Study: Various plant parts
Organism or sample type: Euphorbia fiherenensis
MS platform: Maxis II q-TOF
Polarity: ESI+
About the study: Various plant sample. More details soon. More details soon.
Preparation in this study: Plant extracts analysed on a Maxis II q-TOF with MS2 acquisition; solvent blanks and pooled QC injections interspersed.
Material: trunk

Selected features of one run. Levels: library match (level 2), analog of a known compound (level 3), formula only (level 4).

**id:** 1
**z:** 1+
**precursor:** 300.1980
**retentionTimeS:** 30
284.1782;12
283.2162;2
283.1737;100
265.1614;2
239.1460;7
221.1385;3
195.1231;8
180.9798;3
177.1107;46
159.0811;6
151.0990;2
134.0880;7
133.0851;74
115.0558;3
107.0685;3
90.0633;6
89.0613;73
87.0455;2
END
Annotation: C12H26O7, seen as [M+NH4]+; assigned to Hexaethylene glycol, OCCOCCOCCOCCOCCOCCO. Class: Organooxygen compounds. Confidence 0.92.
Candidates for C12H26O7 [M+NH4]+, with the chance of each: Hexaethylene glycol, OCCOCCOCCOCCOCCOCCO, p=0.92 | not listed, p=0.08
Peak assignments: 283.1737: C12H27O7+ | 239.1460: C10H23O6+ (piece *OCCOCCOCCOCCOCCO) | 195.1231: C8H19O5+ (piece *OCCOCCOCCOCCO) | 159.0811: C11H11O+ | 133.0851: C6H13O3+ (piece *CCOCCOCCO) | 89.0613: C4H9O2+ (piece *CCOCCO)

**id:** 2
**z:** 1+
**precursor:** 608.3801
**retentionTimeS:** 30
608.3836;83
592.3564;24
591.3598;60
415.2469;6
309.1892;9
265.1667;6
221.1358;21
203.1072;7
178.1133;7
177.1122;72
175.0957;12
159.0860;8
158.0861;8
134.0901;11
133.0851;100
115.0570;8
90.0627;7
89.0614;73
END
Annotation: The ion is C26H58NO14+. Confidence 1.00.
Peak assignments: 608.3836: C26H58NO14+ (precursor) | 592.3564: C25H54NO14+ | 591.3598: C26H55O14+ | 309.1892: C14H29O7+ | 221.1358: C10H21O5+ | 203.1072: C13H15O2+ | 177.1122: C8H17O4+ | 175.0957: C8H15O4+ | 133.0851: C6H13O3+ | 89.0614: C4H9O2+

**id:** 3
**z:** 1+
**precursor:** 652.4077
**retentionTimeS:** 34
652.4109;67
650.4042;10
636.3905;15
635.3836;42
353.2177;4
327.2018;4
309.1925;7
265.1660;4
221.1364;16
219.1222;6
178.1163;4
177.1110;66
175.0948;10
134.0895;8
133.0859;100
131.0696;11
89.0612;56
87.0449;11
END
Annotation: [M+NH4]+ of C28H58O15. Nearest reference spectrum HO-PEG14-OH, OCCOCCOCCOCCOCCOCCOCCOCCOCCOCCOCCOCCOCCOCCO; the fit is partial, so an isomer is as likely.
Peak assignments: 353.2177: C16H33O8+ | 221.1364: C10H21O5+ | 177.1110: C8H17O4+ | 175.0948: C8H15O4+ | 133.0859: C6H13O3+ | 131.0696: C6H11O3+ | 89.0612: C4H9O2+ | 87.0449: C4H7O2+

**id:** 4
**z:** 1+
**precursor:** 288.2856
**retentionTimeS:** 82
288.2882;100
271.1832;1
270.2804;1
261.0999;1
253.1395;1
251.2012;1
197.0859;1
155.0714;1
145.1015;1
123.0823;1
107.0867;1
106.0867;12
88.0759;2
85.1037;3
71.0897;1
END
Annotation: The ion is C17H38NO2+. Confidence 1.00.
Peak assignments: 288.2882: C17H38NO2+ (precursor) | 270.2804: C17H36NO+ | 107.0867: C8H11+

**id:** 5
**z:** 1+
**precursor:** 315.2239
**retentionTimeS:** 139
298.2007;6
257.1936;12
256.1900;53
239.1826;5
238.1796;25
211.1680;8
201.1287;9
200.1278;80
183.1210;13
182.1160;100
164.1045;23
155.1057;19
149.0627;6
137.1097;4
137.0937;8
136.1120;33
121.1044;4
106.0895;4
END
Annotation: Ion C16H31N2O4+, likely [M+NH4]+ of C16H27NO4; structure open. Confidence 0.94.
Peak assignments: 298.2007: C16H28NO4+ | 256.1900: C14H26NO3+ | 238.1796: C14H24NO2+ | 211.1680: C13H23O2+ | 200.1278: C10H18NO3+ | 182.1160: C10H16NO2+ | 155.1057: C9H15O2+ | 137.0937: C4H13N2O3+ | 136.1120: C9H14N+

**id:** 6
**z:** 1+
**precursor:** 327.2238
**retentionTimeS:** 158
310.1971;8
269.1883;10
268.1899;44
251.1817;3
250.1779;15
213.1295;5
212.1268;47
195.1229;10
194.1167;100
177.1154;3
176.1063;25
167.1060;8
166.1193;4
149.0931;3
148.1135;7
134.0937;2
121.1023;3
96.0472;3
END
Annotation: Ion C17H31N2O4+, likely [M+NH4]+ of C17H27NO4; structure open. Confidence 0.96.
Peak assignments: 310.1971: C17H28NO4+ | 269.1883: C14H25N2O3+ | 268.1899: C15H26NO3+ | 250.1779: C15H24NO2+ | 212.1268: C11H18NO3+ | 194.1167: C11H16NO2+ | 176.1063: C11H14NO+ | 167.1060: C10H15O2+ | 148.1135: C10H14N+

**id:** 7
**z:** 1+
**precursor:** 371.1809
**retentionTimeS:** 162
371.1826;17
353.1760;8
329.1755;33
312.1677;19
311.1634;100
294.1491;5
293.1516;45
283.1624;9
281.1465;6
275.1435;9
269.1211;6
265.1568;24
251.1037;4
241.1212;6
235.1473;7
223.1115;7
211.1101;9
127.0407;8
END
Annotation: The ion is C22H27O5+. Confidence 1.00.
Peak assignments: 371.1826: C22H27O5+ (precursor) | 353.1760: C22H25O4+ | 329.1755: C20H25O4+ | 311.1634: C20H23O3+ | 293.1516: C20H21O2+ | 275.1435: C20H19O+ | 265.1568: C19H21O+ | 251.1037: C17H15O2+ | 241.1212: C16H17O2+ | 235.1473: C18H19+ | 223.1115: C16H15O+ | 211.1101: C15H15O+

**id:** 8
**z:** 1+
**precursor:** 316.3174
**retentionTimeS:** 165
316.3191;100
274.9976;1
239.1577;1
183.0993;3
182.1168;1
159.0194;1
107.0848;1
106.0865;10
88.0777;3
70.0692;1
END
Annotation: The ion is C19H42NO2+. Confidence 0.94.
Peak assignments: 316.3191: C19H42NO2+ (precursor) | 107.0848: C8H11+

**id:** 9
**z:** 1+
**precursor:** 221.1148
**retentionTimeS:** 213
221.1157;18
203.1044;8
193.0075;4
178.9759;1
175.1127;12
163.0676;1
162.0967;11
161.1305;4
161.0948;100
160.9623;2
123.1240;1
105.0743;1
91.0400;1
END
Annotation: The ion is C13H17O3+. Confidence 1.00.
Peak assignments: 221.1157: C13H17O3+ (precursor) | 203.1044: C13H15O2+ | 175.1127: C12H15O+ | 161.0948: C11H13O+

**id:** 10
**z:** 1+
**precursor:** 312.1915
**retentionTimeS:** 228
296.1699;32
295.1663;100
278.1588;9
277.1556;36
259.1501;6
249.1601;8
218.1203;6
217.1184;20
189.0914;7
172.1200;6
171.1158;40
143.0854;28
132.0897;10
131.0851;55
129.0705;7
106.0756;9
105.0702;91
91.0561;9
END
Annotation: Formula C15H25N3O4 ([M+H]+), rings plus double bonds: 5. No structure assigned.
Peak assignments: 295.1663: C15H23N2O4+ | 277.1556: C15H21N2O3+ | 249.1601: C14H21N2O2+ | 217.1184: C9H17N2O4+ | 189.0914: C12H13O2+ | 171.1158: C13H15+ | 143.0854: C11H11+ | 131.0851: C10H11+ | 129.0705: C10H9+ | 105.0702: C8H9+

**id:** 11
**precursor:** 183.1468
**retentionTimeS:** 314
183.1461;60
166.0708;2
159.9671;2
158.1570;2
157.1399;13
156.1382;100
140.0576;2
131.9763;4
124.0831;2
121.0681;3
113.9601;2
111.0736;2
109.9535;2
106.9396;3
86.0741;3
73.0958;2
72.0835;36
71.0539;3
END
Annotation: No confident match or formula.

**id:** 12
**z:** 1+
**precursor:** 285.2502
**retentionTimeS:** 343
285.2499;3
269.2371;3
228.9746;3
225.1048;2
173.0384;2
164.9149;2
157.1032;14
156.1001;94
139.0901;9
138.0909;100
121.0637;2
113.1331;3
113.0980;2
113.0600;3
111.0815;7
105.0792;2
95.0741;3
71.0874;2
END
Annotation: Ion C16H33N2O2+, likely [M+NH4]+ of C16H29NO2; structure open. Confidence 0.92.
Candidates for C16H29NO2 [M+NH4]+, with the chance of each: CCCCCCCCOC(=O)CCCCCCC#N (in silico), p=0.14 | CCCCC(CC)COC(=O)CCCCCCC#N (in silico), p=0.05 | not listed, p=0.81
Peak assignments: 285.2499: C16H33N2O2+ (precursor) | 156.1001: C8H14NO2+ | 138.0909: C8H12NO+ | 111.0815: C7H11O+

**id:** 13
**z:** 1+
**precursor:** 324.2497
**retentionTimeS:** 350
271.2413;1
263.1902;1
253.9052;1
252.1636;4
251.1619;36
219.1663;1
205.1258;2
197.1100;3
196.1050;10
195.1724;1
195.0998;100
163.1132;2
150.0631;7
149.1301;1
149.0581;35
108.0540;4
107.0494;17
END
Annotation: Ion C19H34NO3+, likely [M+NH4]+ of C19H30O3; structure open. Confidence 0.97.
Candidates for C19H30O3 [M+NH4]+, with the chance of each: ethyl 3-(3,5-ditert-butyl-4-hydroxyphenyl)propanoate, CCOC(=O)CCc1cc(C(C)(C)C)c(O)c(C(C)(C)C)c1, p=0.48 | ethyl 3-[3,5-di(butan-2-yl)-4-hydroxyphenyl]propanoate, CCOC(=O)CCc1cc(C(C)CC)c(O)c(C(C)CC)c1, p=0.04 | not listed, p=0.48
Peak assignments: 251.1619: C15H23O3+ | 195.0998: C11H15O3+ | 149.0581: C9H9O2+ | 107.0494: C7H7O+

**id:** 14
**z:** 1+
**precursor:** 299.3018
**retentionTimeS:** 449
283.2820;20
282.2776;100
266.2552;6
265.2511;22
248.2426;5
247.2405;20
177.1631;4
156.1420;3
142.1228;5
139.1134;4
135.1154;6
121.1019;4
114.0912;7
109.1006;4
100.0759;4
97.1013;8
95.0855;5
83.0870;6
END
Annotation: The ion is C18H39N2O+. Confidence 0.94.
Peak assignments: 282.2776: C18H36NO+ | 142.1228: C8H16NO+ | 135.1154: C10H15+ | 121.1019: C9H13+ | 114.0912: C6H12NO+ | 109.1006: C8H13+ | 97.1013: C7H13+ | 95.0855: C7H11+ | 83.0870: C6H11+

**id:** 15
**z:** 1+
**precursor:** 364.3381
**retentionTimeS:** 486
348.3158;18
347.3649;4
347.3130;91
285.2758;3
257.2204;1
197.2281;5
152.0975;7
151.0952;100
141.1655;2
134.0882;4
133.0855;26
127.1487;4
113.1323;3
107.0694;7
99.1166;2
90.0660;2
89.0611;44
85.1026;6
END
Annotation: Ion C20H46NO4+, likely [M+NH4]+ of C20H42O4; structure open. Confidence 0.96.
Candidates for C20H42O4 [M+NH4]+, with the chance of each: 2-[2-(2-tetradecoxyethoxy)ethoxy]ethanol, CCCCCCCCCCCCCCOCCOCCOCCO, p=0.47 | not listed, p=0.53
Peak assignments: 347.3130: C20H43O4+ | 197.2281: C14H29+ | 151.0952: C6H15O4+ | 107.0694: C4H11O3+ | 85.1026: C6H13+

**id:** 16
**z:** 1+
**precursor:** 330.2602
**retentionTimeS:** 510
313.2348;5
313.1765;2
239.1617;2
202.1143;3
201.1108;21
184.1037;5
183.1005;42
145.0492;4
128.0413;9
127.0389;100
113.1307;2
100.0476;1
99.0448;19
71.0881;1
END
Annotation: Ion C18H36NO4+, likely [M+NH4]+ of C18H32O4; structure open. Confidence 0.94.
Peak assignments: 313.2348: C18H33O4+ | 201.1108: C10H17O4+ | 145.0492: C6H9O4+ | 127.0389: C6H7O3+ | 99.0448: C5H7O2+

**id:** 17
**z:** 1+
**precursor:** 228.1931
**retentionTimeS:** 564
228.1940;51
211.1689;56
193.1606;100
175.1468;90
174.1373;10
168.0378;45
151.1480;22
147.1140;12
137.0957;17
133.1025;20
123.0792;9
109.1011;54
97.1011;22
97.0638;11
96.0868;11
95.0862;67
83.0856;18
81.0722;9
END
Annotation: The ion is C13H26NO2+. Confidence 1.00.
Peak assignments: 228.1940: C13H26NO2+ (precursor) | 211.1689: C13H23O2+ | 193.1606: C13H21O+ | 175.1468: C13H19+ | 151.1480: C11H19+ | 133.1025: C10H13+ | 123.0792: C8H11O+ | 109.1011: C8H13+ | 97.1011: C7H13+ | 97.0638: C6H9O+ | 95.0862: C7H11+ | 83.0856: C6H11+

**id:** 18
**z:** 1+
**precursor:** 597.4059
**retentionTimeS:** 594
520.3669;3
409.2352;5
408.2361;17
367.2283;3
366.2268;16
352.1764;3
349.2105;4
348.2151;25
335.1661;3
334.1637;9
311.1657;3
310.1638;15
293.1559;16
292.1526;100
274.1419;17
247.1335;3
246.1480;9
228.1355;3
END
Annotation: Formula only (level 4): ion C28H53N8O6+; adduct uncertain.
Peak assignments: 409.2352: C21H33N2O6+ | 334.1637: C18H24NO5+

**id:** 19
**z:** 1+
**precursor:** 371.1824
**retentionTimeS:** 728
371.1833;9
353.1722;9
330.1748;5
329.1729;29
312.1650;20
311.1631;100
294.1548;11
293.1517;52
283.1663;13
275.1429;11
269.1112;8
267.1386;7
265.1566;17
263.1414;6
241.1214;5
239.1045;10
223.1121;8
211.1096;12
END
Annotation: The ion is C22H27O5+. Confidence 1.00.
Peak assignments: 371.1833: C22H27O5+ (precursor) | 353.1722: C22H25O4+ | 329.1729: C20H25O4+ | 311.1631: C20H23O3+ | 293.1517: C20H21O2+ | 283.1663: C19H23O2+ | 275.1429: C20H19O+ | 267.1386: C18H19O2+ | 265.1566: C19H21O+ | 263.1414: C19H19O+ | 241.1214: C16H17O2+ | 239.1045: C16H15O2+ | 223.1121: C16H15O+ | 211.1096: C15H15O+

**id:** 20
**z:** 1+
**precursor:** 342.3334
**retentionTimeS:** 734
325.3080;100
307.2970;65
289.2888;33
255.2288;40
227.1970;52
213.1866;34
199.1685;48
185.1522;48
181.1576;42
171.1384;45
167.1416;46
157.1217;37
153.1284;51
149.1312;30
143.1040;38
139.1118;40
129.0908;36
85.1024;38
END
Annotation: The ion is C21H44NO2+. Confidence 0.99.
Peak assignments: 325.3080: C21H41O2+ | 307.2970: C21H39O+ | 289.2888: C21H37+ | 255.2288: C16H31O2+ | 213.1866: C13H25O2+ | 199.1685: C12H23O2+ | 185.1522: C11H21O2+ | 181.1576: C12H21O+ | 171.1384: C10H19O2+ | 167.1416: C11H19O+ | 157.1217: C9H17O2+ | 153.1284: C10H17O+ | 149.1312: C11H17+ | 139.1118: C9H15O+ | 129.0908: C7H13O2+ | 85.1024: C6H13+

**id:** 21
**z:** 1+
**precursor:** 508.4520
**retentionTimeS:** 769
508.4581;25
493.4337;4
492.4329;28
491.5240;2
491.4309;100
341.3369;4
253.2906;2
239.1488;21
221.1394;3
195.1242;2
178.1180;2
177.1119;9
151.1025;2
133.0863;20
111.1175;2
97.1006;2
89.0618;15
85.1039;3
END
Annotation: Ion C28H62NO6+, likely [M+NH4]+ of C28H58O6; structure open. Confidence 0.98.
Candidates for C28H58O6 [M+NH4]+, with the chance of each: 2-[2-[2-[2-(2-octadecoxyethoxy)ethoxy]ethoxy]ethoxy]ethanol, CCCCCCCCCCCCCCCCCCOCCOCCOCCOCCOCCO, p=0.44 | not listed, p=0.56
Peak assignments: 508.4581: C28H62NO6+ (precursor) | 491.4309: C28H59O6+ | 239.1488: C10H23O6+

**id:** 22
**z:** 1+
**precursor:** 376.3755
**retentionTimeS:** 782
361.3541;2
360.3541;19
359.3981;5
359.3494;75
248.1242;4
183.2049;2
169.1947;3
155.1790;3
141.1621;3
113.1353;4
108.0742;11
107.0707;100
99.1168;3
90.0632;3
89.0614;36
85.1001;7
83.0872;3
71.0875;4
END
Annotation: Ion C22H50NO3+, likely [M+NH4]+ of C22H46O3; structure open. Confidence 0.96.
Candidates for C22H46O3 [M+NH4]+, with the chance of each: 2-(2-octadecoxyethoxy)ethanol, CCCCCCCCCCCCCCCCCCOCCOCCO, p=0.43 | 2-[2-(16-methylheptadecoxy)ethoxy]ethanol, CC(C)CCCCCCCCCCCCCCCOCCOCCO, p=0.03 | not listed, p=0.54
Peak assignments: 359.3494: C22H47O3+ | 107.0707: C4H11O3+ | 85.1001: C6H13+

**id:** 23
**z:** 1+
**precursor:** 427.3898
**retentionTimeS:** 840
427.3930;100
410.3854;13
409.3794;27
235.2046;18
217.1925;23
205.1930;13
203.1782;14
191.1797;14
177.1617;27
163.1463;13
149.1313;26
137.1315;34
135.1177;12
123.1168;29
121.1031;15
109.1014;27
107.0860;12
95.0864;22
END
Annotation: [M+H]+ of C30H50O. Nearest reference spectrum lanosterol, CC(C)=CCCC(C)C1CCC2(C)C3=C(CCC12C)C1(C)CCC(O)C(C)(C)C1CC3; the fit is partial, so an isomer is as likely.
Peak assignments: 427.3930: C30H51O+ (precursor) | 409.3794: C30H49+ | 217.1925: C16H25+ | 205.1930: C15H25+ | 203.1782: C15H23+ | 191.1797: C14H23+ | 177.1617: C13H21+ | 163.1463: C12H19+ | 149.1313: C11H17+ | 137.1315: C10H17+ | 135.1177: C10H15+ | 123.1168: C9H15+ | 109.1014: C8H13+ | 107.0860: C8H11+ | 95.0864: C7H11+

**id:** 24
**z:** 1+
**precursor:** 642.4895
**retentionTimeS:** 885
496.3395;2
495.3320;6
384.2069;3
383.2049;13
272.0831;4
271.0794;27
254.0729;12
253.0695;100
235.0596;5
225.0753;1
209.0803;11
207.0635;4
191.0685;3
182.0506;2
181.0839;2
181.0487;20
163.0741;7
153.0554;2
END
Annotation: Ion C36H68NO8+, likely [M+NH4]+ of C36H64O8; structure open. Confidence 0.95.
Peak assignments: 271.0794: C12H15O7+ | 253.0695: C12H13O6+ | 235.0596: C12H11O5+ | 209.0803: C11H13O4+ | 207.0635: C11H11O4+ | 181.0487: C9H9O4+ | 163.0741: C10H11O2+

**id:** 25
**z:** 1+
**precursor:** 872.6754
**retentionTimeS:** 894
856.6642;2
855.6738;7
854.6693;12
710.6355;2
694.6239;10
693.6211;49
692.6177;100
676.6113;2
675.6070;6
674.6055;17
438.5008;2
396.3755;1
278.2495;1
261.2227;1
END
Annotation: [M+H]+ of HexCer 43:2;O5, C49H93NO11. Confidence 0.91.
Peak assignments: 854.6693: C49H92NO10+ | 692.6177: C43H82NO5+ | 674.6055: C43H80NO4+

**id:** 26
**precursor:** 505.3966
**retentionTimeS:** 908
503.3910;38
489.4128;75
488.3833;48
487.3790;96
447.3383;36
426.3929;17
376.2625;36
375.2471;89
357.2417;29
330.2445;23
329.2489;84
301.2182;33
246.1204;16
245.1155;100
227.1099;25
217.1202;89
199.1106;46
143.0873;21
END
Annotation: No annotation.

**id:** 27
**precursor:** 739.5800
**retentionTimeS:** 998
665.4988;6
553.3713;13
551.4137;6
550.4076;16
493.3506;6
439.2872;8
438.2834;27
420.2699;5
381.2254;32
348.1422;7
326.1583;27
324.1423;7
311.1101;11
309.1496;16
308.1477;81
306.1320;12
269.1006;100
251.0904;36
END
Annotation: Not annotated.

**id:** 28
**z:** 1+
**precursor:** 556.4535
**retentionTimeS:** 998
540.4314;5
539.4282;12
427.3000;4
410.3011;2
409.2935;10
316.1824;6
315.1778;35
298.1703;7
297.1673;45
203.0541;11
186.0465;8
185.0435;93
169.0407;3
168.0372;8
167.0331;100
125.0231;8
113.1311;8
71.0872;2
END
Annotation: Ion C32H62NO6+, likely [M+NH4]+ of C32H58O6; structure open. Confidence 0.99.
Peak assignments: 539.4282: C32H59O6+ | 427.3000: C24H43O6+ | 315.1778: C16H27O6+ | 297.1673: C16H25O5+ | 203.0541: C8H11O6+ | 185.0435: C8H9O5+ | 167.0331: C8H7O4+ | 125.0231: C6H5O3+ | 113.1311: C8H17+

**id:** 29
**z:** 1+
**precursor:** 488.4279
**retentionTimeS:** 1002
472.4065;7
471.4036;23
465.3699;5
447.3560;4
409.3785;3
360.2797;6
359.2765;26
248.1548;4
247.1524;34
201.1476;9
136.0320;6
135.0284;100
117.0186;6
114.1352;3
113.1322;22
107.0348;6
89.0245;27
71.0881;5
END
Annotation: Ion C28H58NO5+, likely [M+NH4]+ of C28H54O5; structure open. Confidence 0.99.
Peak assignments: 471.4036: C28H55O5+ | 359.2765: C20H39O5+ | 247.1524: C12H23O5+ | 201.1476: C11H21O3+ | 135.0284: C4H7O5+ | 117.0186: C4H5O4+ | 113.1322: C8H17+ | 107.0348: C3H7O4+ | 89.0245: C3H5O3+
